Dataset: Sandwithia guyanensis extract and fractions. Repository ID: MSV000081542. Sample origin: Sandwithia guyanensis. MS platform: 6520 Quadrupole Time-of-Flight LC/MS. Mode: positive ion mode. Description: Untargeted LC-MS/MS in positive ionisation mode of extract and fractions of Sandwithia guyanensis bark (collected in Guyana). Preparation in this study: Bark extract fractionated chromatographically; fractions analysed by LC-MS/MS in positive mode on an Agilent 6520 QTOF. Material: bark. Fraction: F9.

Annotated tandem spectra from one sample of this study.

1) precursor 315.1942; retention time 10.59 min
LARGE: 55.054 [C4H7+],57.069 [C4H9+],69.071 [C5H9+],79.055 [C6H7+],93.069,97.100 [C7H13+],105.070 [C8H9+],119.086 [C9H11+ (C11H16O3 lost)],121.064 [C8H9O+ (C12H18O2 lost)],121.100,133.097,135.081 [C9H11O+ (C11H16O2 lost)],135.117 [C10H15+ (C10H12O3 lost)],143.085 [C11H11+ (C9H16O3 lost)],145.065 [C10H9O+ (C10H18O2 lost)],145.098,149.056,155.084,156.092,158.108,170.108 [C13H14+•],171.119,175.073,187.112 [C13H15O+ (C7H12O2 lost)],197.096 [C14H13O+ (C6H14O2 lost)],198.102,204.091,205.085,209.132 [C16H17+ (C4H10O3 lost)],213.163 [C16H21+ (C4H6O3 lost)],221.131,227.143 [C16H19O+ (C4H8O2 lost)],229.122 [C15H17O2+ (C5H10O lost)],256.105,256.145,297.179
Interpretation: Ion formula C20H27O3+; adduct and structure open. Estimated probability 0.96.

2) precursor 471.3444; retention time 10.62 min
LARGE: 67.055 [C5H7+],69.033 [C4H5O+],79.052,93.070 [C7H9+],95.047,95.085 [C7H11+],105.069 [C8H9+],107.085,108.088,111.081 [C7H11O+],119.086 [C9H11+],121.101 [C9H13+],125.095 [C8H13O+],133.101 [C10H13+],135.081 [C9H11O+],135.117 [C10H15+],147.116 [C11H15+],163.112 [C11H15O+],163.146,172.084,175.149 [C13H19+],183.114,187.147,189.128 [C13H17O+],197.094,201.168,213.164 [C16H21+],229.196 [C17H25+],231.137 [C15H19O2+],241.192,251.164 [C15H23O3+],265.191,275.201 [C18H27O2+ (C12H20O2 lost)],329.253,351.235,425.343 [C29H45O2+ (CH2O2 lost)]
Interpretation: Ion formula C30H47O4+; adduct and structure open. Estimated probability 1.00.

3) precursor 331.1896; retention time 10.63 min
LARGE: 55.054 [C4H7+],67.054 [C5H7+],80.033,81.070 [C6H9+],83.013 [C4H3O2+],83.047,83.085 [C6H11+],85.028 [C4H5O2+],87.045 [C4H7O2+],91.054 [C7H7+],95.085 [C7H11+],105.070 [C8H9+],107.084,108.090,119.085 [C9H11+],121.100,123.081 [C8H11O+],135.082,136.087,143.083,149.096 [C10H13O+ (C10H14O3 lost)],153.070 [C12H9+ (C8H18O4 lost)],159.081 [C11H11O+ (C9H16O3 lost)],159.116 [C12H15+ (C8H12O4 lost)],171.116 [C13H15+ (C7H12O4 lost)],175.073,189.092,193.102,195.116,201.090,210.101,211.146,213.129,215.066,237.128 [C17H17O+ (C3H10O3 lost)],241.120
Interpretation: Ion formula C20H27O4+; adduct and structure open. Estimated probability 0.90.
Possible structures for C20H26O4 [M+H]+ (probability): Jolkinolide B, CC1=C2C3OC34CCC3C(C)(C)CCCC3(C)C4C3OC23OC1=O: 13%; other: 87%

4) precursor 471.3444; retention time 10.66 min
LARGE: 67.055 [C5H7+],69.034 [C4H5O+],69.069,83.084,95.086 [C7H11+],97.065 [C6H9O+],107.086 [C8H11+],109.102 [C8H13+],111.042,121.100,129.070 [C10H9+],135.116 [C10H15+],137.061,137.095,147.121,149.132 [C11H17+],153.128,157.102,161.132 [C12H17+],173.133 [C13H17+],175.113 [C12H15O+],181.085,183.120,185.132 [C14H17+],187.146,195.137,197.133 [C15H17+],203.143 [C14H19O+],203.176,211.147,217.157,237.160,239.177,249.127 [C18H17O+],327.233 [C22H31O2+ (C8H16O2 lost)],471.347 [precursor]
Interpretation: Ion formula C30H47O4+; adduct and structure open. Estimated probability 0.98.

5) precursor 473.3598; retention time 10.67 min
LARGE: 67.054 [C5H7+],71.049 [C4H7O+],83.086 [C6H11+],95.086 [C7H11+],97.101 [C7H13+],105.071,109.100,110.102,121.101 [C9H13+],123.116 [C9H15+],125.096 [C8H13O+],139.075 [C8H11O2+],147.117 [C11H15+],159.116 [C12H15+],161.095,161.133 [C12H17+],163.112 [C11H15O+],171.115,185.129,187.111,187.148 [C14H19+],189.160,201.160,203.146,205.197,210.135,217.190,218.165,227.176,235.113 [C17H15O+],236.119 [C17H16O+•],249.088,291.208,351.268,385.271,455.347
Interpretation: Ion formula C30H49O4+; adduct and structure open. Estimated probability 0.99.

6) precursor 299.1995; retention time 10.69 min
LARGE: 55.054 [C4H7+],81.070 [C6H9+],83.047,83.086 [C6H11+],91.056,93.070 [C7H9+],95.085 [C7H11+],105.070 [C8H9+ (C12H18O2 lost)],107.087,119.084,121.099,123.080 [C8H11O+ (C12H16O lost)],130.078 [C10H10+•],135.081 [C9H11O+ (C11H16O lost)],135.117 [C10H15+ (C10H12O2 lost)],141.067,143.087,149.128,155.086 [C12H11+ (C8H16O2 lost)],157.098,158.070,163.074,171.117 [C13H15+ (C7H12O2 lost)],173.095,175.075 [C11H11O2+ (C9H16 lost)],175.112 [C12H15O+ (C8H12O lost)],185.131,191.104,195.118 [C15H15+ (C5H12O2 lost)],197.131,201.091 [C13H13O2+ (C7H14 lost)],209.091,215.108,215.138,217.121 [C14H17O2+ (C6H10 lost)],256.142
Interpretation: Ion formula C20H27O2+; adduct and structure open. Estimated probability 0.92.

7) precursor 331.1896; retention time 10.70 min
LARGE: 67.055,83.013 [C4H3O2+],83.047,85.064 [C5H9O+],91.053 [C7H7+],93.069 [C7H9+],95.085 [C7H11+],107.084,119.051,119.085 [C9H11+],121.065 [C8H9O+],121.100,123.079,133.099,135.082,135.116 [C10H15+ (C10H12O4 lost)],145.064 [C10H9O+ (C10H18O3 lost)],145.103,149.094,151.108,156.093 [C12H12+•],157.102 [C12H13+ (C8H14O4 lost)],160.123,161.097 [C11H13O+ (C9H14O3 lost)],162.067 [C10H10O2+•],175.073,183.078,229.160 | SMALL: 81.068,111.045 [C6H7O2+],123.042,147.114,159.078,181.101 [C14H13+ (C6H14O4 lost)],213.124,257.189 [C18H25O+ (C2H2O3 lost)]
Interpretation: Ion formula C20H27O4+; adduct and structure open. Estimated probability 0.94.

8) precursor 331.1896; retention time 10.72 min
LARGE: 55.053,57.070 [C4H9+],59.049 [C3H7O+],67.055 [C5H7+],79.053 [C6H7+],83.013 [C4H3O2+],83.085 [C6H11+],89.060,91.054 [C7H7+],105.069 [C8H9+],107.084,119.086 [C9H11+],121.100,123.082,123.116 [C9H15+],133.098,145.102 [C11H13+ (C9H14O4 lost)],147.078,147.115,155.086 [C12H11+ (C8H16O4 lost)],159.081 [C11H11O+ (C9H16O3 lost)],161.096 [C11H13O+ (C9H14O3 lost)],164.084 [C10H12O2+•],165.090,173.096 [C12H13O+ (C8H14O3 lost)],175.111 [C12H15O+ (C8H12O3 lost)],183.112,207.105,209.098,213.093,213.128 [C15H17O+ (C5H10O3 lost)],214.100,238.101,253.123 [C17H17O2+ (C3H10O2 lost)],255.138 [C17H19O2+ (C3H8O2 lost)],277.157
Interpretation: Ion formula C20H27O4+; adduct and structure open. Estimated probability 0.94.
